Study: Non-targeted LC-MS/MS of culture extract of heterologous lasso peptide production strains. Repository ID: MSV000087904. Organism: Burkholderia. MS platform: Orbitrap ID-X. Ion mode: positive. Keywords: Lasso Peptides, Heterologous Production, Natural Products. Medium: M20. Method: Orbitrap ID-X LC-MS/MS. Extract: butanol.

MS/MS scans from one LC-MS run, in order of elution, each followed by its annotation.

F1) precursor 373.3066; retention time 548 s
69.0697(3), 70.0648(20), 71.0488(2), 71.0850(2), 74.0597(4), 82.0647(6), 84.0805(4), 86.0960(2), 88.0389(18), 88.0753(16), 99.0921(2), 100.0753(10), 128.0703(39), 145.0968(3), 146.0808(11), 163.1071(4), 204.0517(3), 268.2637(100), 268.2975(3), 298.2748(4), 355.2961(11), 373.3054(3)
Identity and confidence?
Ion C20H41N2O4+, likely [M+H]+ of C20H40N2O4; structure open. Estimated probability 0.99.
Peak formulas, by exact mass: m/z 70.0648 C4H8N+; m/z 82.0647 C5H8N+; m/z 88.0389 C3H6NO2+; m/z 88.0753 C4H10NO+; m/z 100.0753 C5H10NO+; m/z 128.0703 C6H10NO2+; m/z 146.0808 C6H12NO3+; m/z 268.2637 C17H34NO+ (C3H7NO3 lost); m/z 298.2748 C18H36NO2+ (C2H5NO2 lost); m/z 355.2961 C20H39N2O3+ (H2O lost); m/z 373.3054 precursor

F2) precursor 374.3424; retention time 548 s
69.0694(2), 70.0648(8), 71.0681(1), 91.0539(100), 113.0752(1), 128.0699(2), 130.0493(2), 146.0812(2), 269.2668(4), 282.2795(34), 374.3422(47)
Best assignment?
The ion is C25H44NO+. Estimated probability 1.00.
Structure candidates, most likely first: CC(=O)CCCCCCCCCCCCCC[N+](C)(C)Cc1ccccc1 as [M]+ (in silico): 11%; benzyl-hexadecanoyl-dimethylazanium, CCCCCCCCCCCCCCCC(=O)[N+](C)(C)Cc1ccccc1 as [M]+: 8%; n-benzyloctadecanamide, CCCCCCCCCCCCCCCCCC(=O)NCc1ccccc1 as [M+H]+: 3%; not listed: 78%
Peak formulas, by exact mass: m/z 70.0648 C4H8N+; m/z 91.0539 C7H7+; m/z 282.2795 C18H36NO+ (C7H8 lost); m/z 374.3422 precursor

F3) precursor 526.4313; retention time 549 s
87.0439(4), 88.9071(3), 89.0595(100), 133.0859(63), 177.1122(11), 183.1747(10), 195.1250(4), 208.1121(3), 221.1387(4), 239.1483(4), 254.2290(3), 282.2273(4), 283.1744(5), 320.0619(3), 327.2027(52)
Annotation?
Ion C27H60NO8+, likely [M+NH4]+ of C27H56O8; structure open. Likely class: Organooxygen compounds. Estimated probability 0.98.
Structure candidates for C27H56O8 [M+NH4]+, most likely first: CCCCCCCCCCCCCOCCOCCOCCOCCOCCOCCOCCO: 19%; CCCCCCCCCCCC(C)OCCOCCOCCOCCOCCOCCOCCO (in silico): 10%; not listed: 71%
Peak formulas, by exact mass: m/z 183.1747 C12H23O+; m/z 239.1483 C10H23O6+; m/z 283.1744 C12H27O7+; m/z 327.2027 C14H31O8+ (C13H29N lost)

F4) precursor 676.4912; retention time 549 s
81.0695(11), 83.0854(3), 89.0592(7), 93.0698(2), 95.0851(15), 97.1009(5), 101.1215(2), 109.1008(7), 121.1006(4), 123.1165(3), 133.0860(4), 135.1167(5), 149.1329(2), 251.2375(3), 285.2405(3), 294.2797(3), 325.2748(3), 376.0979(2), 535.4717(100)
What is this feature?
[M+H]+ of PE 31:1, C36H70NO8P (rule-based lipid annotation). Only the total of carbons and double bonds is known.
Peak formulas, by exact mass: m/z 81.0695 C6H9+; m/z 95.0851 C7H11+; m/z 97.1009 C7H13+; m/z 109.1008 C8H13+; m/z 135.1167 C10H15+; m/z 535.4717 C34H63O4+ (C2H8NO4P lost)

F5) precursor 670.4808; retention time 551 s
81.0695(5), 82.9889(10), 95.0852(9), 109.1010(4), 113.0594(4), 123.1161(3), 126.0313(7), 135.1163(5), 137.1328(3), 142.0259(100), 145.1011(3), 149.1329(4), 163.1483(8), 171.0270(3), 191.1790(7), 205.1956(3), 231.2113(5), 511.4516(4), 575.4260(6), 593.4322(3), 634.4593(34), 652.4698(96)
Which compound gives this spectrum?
C37H69NO7P+ fits the precursor and fragments; [M+H]+ of C37H68NO7P. Structure not assigned.
Peak formulas, by exact mass: m/z 81.0695 C6H9+; m/z 82.9889 H4O3P+; m/z 95.0852 C7H11+; m/z 109.1010 C8H13+; m/z 126.0313 C2H9NO3P+; m/z 135.1163 C10H15+; m/z 142.0259 C2H9NO4P+; m/z 149.1329 C11H17+; m/z 163.1483 C12H19+; m/z 191.1790 C14H23+; m/z 231.2113 C17H27+; m/z 634.4593 C37H65NO5P+ (2 H2O lost); m/z 652.4698 C37H67NO6P+ (H2O lost)

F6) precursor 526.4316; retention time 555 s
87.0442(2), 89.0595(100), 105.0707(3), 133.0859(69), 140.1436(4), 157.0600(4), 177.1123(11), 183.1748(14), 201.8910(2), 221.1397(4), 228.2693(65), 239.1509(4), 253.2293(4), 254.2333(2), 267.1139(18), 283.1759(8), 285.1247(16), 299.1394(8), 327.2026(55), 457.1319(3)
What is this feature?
The ion is C27H60NO8+. Estimated probability 0.99.
Peak formulas, by exact mass: m/z 183.1748 C12H23O+; m/z 228.2693 C15H34N+; m/z 283.1759 C12H27O7+; m/z 327.2026 C14H31O8+ (C13H29N lost)

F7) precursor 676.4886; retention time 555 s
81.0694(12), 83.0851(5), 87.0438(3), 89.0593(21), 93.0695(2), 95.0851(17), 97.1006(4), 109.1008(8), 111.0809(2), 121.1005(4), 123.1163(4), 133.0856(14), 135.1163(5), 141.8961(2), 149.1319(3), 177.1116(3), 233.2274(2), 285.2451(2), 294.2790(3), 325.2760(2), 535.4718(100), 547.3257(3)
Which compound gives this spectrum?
The ion is C36H71NO8P+. Likely class: Glycerophospholipids. Estimated probability 1.00.
Peak formulas, by exact mass: m/z 81.0694 C6H9+; m/z 83.0851 C6H11+; m/z 95.0851 C7H11+; m/z 109.1008 C8H13+; m/z 121.1005 C9H13+; m/z 135.1163 C10H15+; m/z 535.4718 C34H63O4+ (C2H8NO4P lost)

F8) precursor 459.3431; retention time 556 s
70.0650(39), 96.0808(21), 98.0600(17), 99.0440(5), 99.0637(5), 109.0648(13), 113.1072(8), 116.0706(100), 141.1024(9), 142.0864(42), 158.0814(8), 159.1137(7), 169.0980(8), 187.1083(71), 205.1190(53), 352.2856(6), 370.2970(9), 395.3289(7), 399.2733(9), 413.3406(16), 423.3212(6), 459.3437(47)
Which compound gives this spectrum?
Ion C24H47N2O6+, likely [M+H]+ of C24H46N2O6; structure open. Estimated probability 0.96.
Peak formulas, by exact mass: m/z 70.0650 C4H8N+; m/z 96.0808 C6H10N+; m/z 98.0600 C5H8NO+; m/z 99.0440 C5H7O2+; m/z 109.0648 C7H9O+; m/z 113.1072 C6H13N2+; m/z 116.0706 C5H10NO2+; m/z 141.1024 C7H13N2O+; m/z 142.0864 C7H12NO2+; m/z 158.0814 C7H12NO3+; m/z 159.1137 C7H15N2O2+; m/z 169.0980 C8H13N2O2+; m/z 187.1083 C8H15N2O3+; m/z 205.1190 C8H17N2O4+; m/z 352.2856 C21H38NO3+ (C3H9NO3 lost); m/z 399.2733 C22H39O6+ (C2H8N2 lost); m/z 423.3212 C24H43N2O4+ (2 H2O lost); m/z 459.3437 precursor

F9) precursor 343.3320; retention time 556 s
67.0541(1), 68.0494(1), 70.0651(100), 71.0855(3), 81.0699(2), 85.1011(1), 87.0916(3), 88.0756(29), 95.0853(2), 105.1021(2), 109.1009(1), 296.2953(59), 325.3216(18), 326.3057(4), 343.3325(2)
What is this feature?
The ion is C20H43N2O2+. Estimated probability 1.00.
Peak formulas, by exact mass: m/z 70.0651 C4H8N+; m/z 88.0756 C4H10NO+; m/z 296.2953 C19H38NO+ (CH5NO lost); m/z 325.3216 C20H41N2O+ (H2O lost); m/z 343.3325 precursor

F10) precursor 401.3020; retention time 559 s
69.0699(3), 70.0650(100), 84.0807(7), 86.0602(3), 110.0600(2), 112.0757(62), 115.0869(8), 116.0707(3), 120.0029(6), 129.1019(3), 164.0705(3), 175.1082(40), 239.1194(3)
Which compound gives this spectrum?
Level 4: C21H40N2O5 | [M+H]+.
Peak formulas, by exact mass: m/z 70.0650 C4H8N+; m/z 84.0807 C5H10N+; m/z 112.0757 C6H10NO+; m/z 115.0869 C5H11N2O+; m/z 175.1082 C7H15N2O3+

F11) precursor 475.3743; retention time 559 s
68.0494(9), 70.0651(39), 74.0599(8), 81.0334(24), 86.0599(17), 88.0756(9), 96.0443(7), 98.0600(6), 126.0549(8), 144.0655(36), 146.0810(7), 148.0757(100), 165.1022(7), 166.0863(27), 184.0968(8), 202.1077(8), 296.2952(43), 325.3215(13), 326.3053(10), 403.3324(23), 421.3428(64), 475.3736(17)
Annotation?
Ion C25H51N2O6+, likely [M+H]+ of C25H50N2O6; structure open. Estimated probability 0.94.
Peak formulas, by exact mass: m/z 68.0494 C4H6N+; m/z 70.0651 C4H8N+; m/z 74.0599 C3H8NO+; m/z 81.0334 C5H5O+; m/z 86.0599 C4H8NO+; m/z 88.0756 C4H10NO+; m/z 96.0443 C5H6NO+; m/z 98.0600 C5H8NO+; m/z 126.0549 C6H8NO2+; m/z 144.0655 C6H10NO3+; m/z 146.0810 C6H12NO3+; m/z 148.0757 C9H10NO+; m/z 165.1022 C9H13N2O+; m/z 166.0863 C9H12NO2+; m/z 184.0968 C9H14NO3+; m/z 202.1077 C9H16NO4+; m/z 296.2952 C19H38NO+ (C6H13NO5 lost); m/z 325.3215 C20H41N2O+ (C5H10O5 lost); m/z 326.3053 C20H40NO2+ (C5H11NO4 lost); m/z 403.3324 C25H43N2O2+ (H8O4 lost); m/z 421.3428 C25H45N2O3+ (3 H2O lost); m/z 475.3736 precursor

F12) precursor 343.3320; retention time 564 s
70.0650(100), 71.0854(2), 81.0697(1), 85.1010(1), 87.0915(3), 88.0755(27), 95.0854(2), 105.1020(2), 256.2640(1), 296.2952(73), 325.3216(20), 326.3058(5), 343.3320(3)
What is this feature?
Ion C20H43N2O2+, likely [M+H]+ of C20H42N2O2; structure open. Estimated probability 0.90.
Peak formulas, by exact mass: m/z 70.0650 C4H8N+; m/z 88.0755 C4H10NO+; m/z 296.2952 C19H38NO+ (CH5NO lost); m/z 325.3216 C20H41N2O+ (H2O lost); m/z 326.3058 C20H40NO2+ (NH3 lost); m/z 343.3320 precursor

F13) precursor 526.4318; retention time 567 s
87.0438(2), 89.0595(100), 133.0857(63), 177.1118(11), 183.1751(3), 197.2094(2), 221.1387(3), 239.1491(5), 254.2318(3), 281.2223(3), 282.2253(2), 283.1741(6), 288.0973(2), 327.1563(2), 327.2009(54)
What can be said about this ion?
Ion C27H60NO8+, likely [M+NH4]+ of C27H56O8; structure open. Estimated probability 0.99.
Structure candidates for C27H56O8 [M+NH4]+, most likely first: CCCCCCCCCCCCCOCCOCCOCCOCCOCCOCCOCCO: 19%; CCCCCCCCCCCC(C)OCCOCCOCCOCCOCCOCCOCCO (in silico): 10%; not listed: 71%
Peak formulas, by exact mass: m/z 239.1491 C10H23O6+; m/z 283.1741 C12H27O7+; m/z 327.2009 C14H31O8+ (C13H29N lost)

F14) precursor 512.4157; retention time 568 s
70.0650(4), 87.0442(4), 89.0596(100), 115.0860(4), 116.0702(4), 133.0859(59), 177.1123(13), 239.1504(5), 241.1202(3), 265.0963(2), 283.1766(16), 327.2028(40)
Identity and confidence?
Ion C26H58NO8+, likely [M+NH4]+ of C26H54O8; structure open. Likely class: Organooxygen compounds. Estimated probability 0.96.
Structure candidates for C26H54O8 [M+NH4]+, most likely first: Dodecylheptaglycol, CCCCCCCCCCCCOCCOCCOCCOCCOCCOCCOCCO: 30%; CCCCCCCCCCC(C)OCCOCCOCCOCCOCCOCCOCCO (in silico): 5%; not listed: 65%
Peak formulas, by exact mass: m/z 87.0442 C4H7O2+; m/z 89.0596 C4H9O2+; m/z 133.0859 C6H13O3+; m/z 177.1123 C8H17O4+; m/z 327.2028 C14H31O8+ (C12H27N lost)

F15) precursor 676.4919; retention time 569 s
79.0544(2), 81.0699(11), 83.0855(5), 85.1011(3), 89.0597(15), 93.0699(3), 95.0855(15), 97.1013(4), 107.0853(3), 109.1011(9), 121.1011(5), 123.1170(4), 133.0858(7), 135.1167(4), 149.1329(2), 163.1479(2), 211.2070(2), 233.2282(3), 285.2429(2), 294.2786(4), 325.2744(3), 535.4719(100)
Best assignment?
Lipid: PE 31:1 (C36H70NO8P, [M+H]+). Only the total of carbons and double bonds is known.
Peak formulas, by exact mass: m/z 81.0699 C6H9+; m/z 83.0855 C6H11+; m/z 95.0855 C7H11+; m/z 97.1013 C7H13+; m/z 109.1011 C8H13+; m/z 121.1011 C9H13+; m/z 535.4719 C34H63O4+ (C2H8NO4P lost)

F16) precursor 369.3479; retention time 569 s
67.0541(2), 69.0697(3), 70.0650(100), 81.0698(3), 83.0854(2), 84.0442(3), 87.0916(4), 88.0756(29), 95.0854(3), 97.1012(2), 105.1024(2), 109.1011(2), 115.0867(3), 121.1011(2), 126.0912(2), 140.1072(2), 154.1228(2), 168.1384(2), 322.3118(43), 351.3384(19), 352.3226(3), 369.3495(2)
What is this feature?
Ion C22H45N2O2+, likely [M+H]+ of C22H44N2O2; structure open. Estimated probability 0.71.
Peak formulas, by exact mass: m/z 70.0650 C4H8N+; m/z 88.0756 C4H10NO+; m/z 322.3118 C21H40NO+ (CH5NO lost); m/z 351.3384 C22H43N2O+ (H2O lost); m/z 369.3495 precursor

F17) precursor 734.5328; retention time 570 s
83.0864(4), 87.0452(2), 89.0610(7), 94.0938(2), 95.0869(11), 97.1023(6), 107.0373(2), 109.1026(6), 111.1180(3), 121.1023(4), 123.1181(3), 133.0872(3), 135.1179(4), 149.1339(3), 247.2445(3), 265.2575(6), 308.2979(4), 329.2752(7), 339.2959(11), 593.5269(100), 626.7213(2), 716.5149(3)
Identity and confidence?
No confident match or formula.

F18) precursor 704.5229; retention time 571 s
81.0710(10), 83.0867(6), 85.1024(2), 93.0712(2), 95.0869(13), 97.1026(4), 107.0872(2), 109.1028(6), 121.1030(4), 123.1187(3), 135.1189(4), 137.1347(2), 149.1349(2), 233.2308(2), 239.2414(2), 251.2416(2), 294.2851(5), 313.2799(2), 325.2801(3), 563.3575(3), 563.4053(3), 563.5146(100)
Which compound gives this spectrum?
The ion is C38H75NO8P+. Likely class: Glycerophospholipids. Estimated probability 0.91.
Peak formulas, by exact mass: m/z 563.5146 C33H72O4P+ (C5H3NO4 lost)

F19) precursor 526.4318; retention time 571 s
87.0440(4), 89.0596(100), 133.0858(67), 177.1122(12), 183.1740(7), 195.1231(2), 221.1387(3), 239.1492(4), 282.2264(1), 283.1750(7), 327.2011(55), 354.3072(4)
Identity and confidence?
Ion C27H60NO8+, likely [M+NH4]+ of C27H56O8; structure open. Likely class: Organooxygen compounds. Estimated probability 0.99.
Structure candidates for C27H56O8 [M+NH4]+, most likely first: CCCCCCCCCCCCCOCCOCCOCCOCCOCCOCCOCCO: 19%; CCCCCCCCCCCC(C)OCCOCCOCCOCCOCCOCCOCCO (in silico): 10%; not listed: 71%
Peak formulas, by exact mass: m/z 183.1740 C12H23O+; m/z 239.1492 C10H23O6+; m/z 283.1750 C12H27O7+; m/z 327.2011 C14H31O8+ (C13H29N lost)

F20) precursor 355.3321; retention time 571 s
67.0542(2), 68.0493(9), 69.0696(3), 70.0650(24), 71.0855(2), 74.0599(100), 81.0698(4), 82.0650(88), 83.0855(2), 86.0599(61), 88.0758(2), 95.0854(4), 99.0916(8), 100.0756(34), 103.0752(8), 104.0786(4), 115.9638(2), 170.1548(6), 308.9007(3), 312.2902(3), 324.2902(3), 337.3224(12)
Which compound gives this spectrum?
Best formula C21H42N2O2 as [M+H]+; not identified further.
Peak formulas, by exact mass: m/z 68.0493 C4H6N+; m/z 70.0650 C4H8N+; m/z 74.0599 C3H8NO+; m/z 82.0650 C5H8N+; m/z 86.0599 C4H8NO+; m/z 99.0916 C5H11N2+; m/z 100.0756 C5H10NO+; m/z 103.0752 C5H11O2+; m/z 170.1548 C10H20NO+ (C11H23NO lost); m/z 337.3224 C21H41N2O+ (H2O lost)

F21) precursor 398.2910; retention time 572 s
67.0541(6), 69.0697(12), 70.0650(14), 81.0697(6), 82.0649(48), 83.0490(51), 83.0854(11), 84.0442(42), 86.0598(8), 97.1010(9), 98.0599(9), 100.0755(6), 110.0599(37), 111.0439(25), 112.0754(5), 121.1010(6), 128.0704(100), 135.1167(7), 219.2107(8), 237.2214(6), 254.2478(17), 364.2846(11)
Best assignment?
The ion is C22H40NO5+. Estimated probability 0.99.
Peak formulas, by exact mass: m/z 67.0541 C5H7+; m/z 69.0697 C5H9+; m/z 70.0650 C4H8N+; m/z 81.0697 C6H9+; m/z 82.0649 C5H8N+; m/z 83.0490 C5H7O+; m/z 83.0854 C6H11+; m/z 84.0442 C4H6NO+; m/z 86.0598 C4H8NO+; m/z 97.1010 C7H13+; m/z 98.0599 C5H8NO+; m/z 100.0755 C5H10NO+; m/z 110.0599 C6H8NO+; m/z 111.0439 C6H7O2+; m/z 112.0754 C6H10NO+; m/z 121.1010 C9H13+; m/z 128.0704 C6H10NO2+; m/z 135.1167 C10H15+; m/z 219.2107 C16H27+ (C6H13NO5 lost); m/z 237.2214 C16H29O+ (C6H11NO4 lost); m/z 254.2478 C16H32NO+ (C6H8O4 lost)

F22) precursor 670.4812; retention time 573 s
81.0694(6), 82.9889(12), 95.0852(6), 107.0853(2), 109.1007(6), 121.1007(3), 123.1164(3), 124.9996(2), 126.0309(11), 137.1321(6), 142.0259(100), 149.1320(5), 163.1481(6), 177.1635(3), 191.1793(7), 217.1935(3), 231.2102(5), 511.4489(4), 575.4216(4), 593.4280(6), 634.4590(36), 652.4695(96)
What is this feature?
Formula C37H68NO7P ([M+H]+), rings plus double bonds: 5. No structure assigned.
Peak formulas, by exact mass: m/z 81.0694 C6H9+; m/z 82.9889 H4O3P+; m/z 95.0852 C7H11+; m/z 109.1007 C8H13+; m/z 126.0309 C2H9NO3P+; m/z 137.1321 C10H17+; m/z 142.0259 C2H9NO4P+; m/z 149.1320 C11H17+; m/z 163.1481 C12H19+; m/z 191.1793 C14H23+; m/z 231.2102 C17H27+; m/z 575.4216 C35H60O4P+ (C2H9NO3 lost); m/z 634.4590 C37H65NO5P+ (2 H2O lost); m/z 652.4695 C37H67NO6P+ (H2O lost)

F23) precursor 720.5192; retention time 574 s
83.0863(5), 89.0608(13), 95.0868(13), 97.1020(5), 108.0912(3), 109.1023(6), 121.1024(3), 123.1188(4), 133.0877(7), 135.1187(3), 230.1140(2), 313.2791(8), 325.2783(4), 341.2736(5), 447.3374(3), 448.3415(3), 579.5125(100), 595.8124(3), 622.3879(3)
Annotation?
No annotation.

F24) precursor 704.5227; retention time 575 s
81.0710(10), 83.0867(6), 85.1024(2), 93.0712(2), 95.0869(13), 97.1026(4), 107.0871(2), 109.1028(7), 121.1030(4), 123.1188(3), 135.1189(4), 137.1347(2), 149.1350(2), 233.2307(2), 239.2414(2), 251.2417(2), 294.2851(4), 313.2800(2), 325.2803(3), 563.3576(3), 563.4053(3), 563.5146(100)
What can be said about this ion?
The ion is C38H75NO8P+. Likely class: Glycerophospholipids. Estimated probability 0.91.
Peak formulas, by exact mass: m/z 563.5146 C33H72O4P+ (C5H3NO4 lost)

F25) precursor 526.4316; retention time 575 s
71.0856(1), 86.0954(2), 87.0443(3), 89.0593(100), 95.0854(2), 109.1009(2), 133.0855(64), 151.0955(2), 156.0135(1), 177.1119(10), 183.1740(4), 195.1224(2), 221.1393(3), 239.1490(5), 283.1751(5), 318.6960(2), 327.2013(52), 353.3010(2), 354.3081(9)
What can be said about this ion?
Ion C27H60NO8+, likely [M+NH4]+ of C27H56O8; structure open. Estimated probability 0.98.
Structure candidates for C27H56O8 [M+NH4]+, most likely first: CCCCCCCCCCCCCOCCOCCOCCOCCOCCOCCOCCO: 19%; CCCCCCCCCCCC(C)OCCOCCOCCOCCOCCOCCOCCO (in silico): 10%; not listed: 71%
Peak formulas, by exact mass: m/z 183.1740 C12H23O+; m/z 239.1490 C10H23O6+; m/z 283.1751 C12H27O7+; m/z 327.2013 C14H31O8+ (C13H29N lost)
